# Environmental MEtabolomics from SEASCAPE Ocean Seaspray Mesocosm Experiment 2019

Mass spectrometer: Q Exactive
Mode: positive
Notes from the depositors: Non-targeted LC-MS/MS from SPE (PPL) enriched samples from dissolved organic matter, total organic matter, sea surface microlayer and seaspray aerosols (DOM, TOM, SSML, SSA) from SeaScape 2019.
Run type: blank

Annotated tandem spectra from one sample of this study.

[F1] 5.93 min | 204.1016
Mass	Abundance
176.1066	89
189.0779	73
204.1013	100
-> Ion formula C12H14NO2+; adduct and structure open. Estimated probability 1.00.
Annotated peaks: 176.1066 = C11H14NO+ loss of CO | 189.0779 = C11H11NO2+• | 204.1013 = C12H14NO2+ precursor

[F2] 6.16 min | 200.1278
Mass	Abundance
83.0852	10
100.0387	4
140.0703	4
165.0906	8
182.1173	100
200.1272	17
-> Ion formula C10H18NO3+; adduct and structure open. Estimated probability 1.00.
Annotated peaks: 83.0852 = C6H11+ | 100.0387 = C4H6NO2+ | 140.0703 = C7H10NO2+ loss of C3H8O | 165.0906 = C10H13O2+ loss of H2O + NH3 | 182.1173 = C10H16NO2+ loss of H2O | 200.1272 = C10H18NO3+ precursor

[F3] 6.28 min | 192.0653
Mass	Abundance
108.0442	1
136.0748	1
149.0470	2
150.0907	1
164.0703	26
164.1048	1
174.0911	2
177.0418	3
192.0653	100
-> Ion formula C10H10NO3+; adduct and structure open. Estimated probability 0.98.
Annotated peaks: 108.0442 = C6H6NO+ loss of C4H4O2 | 136.0748 = C8H10NO+ loss of C2O2 | 164.0703 = C9H10NO2+ loss of CO | 177.0418 = C9H7NO3+• | 192.0653 = C10H10NO3+ precursor
Structure candidates for C10H9NO3 [M+H]+, most likely first: 6-methoxy-5-methyl-1H-indole-2,3-dione, COc1cc2c(cc1C)C(=O)C(=O)N2 (0.16) | 5-hydroxyindole-3-acetic acid, O=C(O)Cc1c[nH]c2ccc(O)cc12 (0.05) | not listed (0.79)
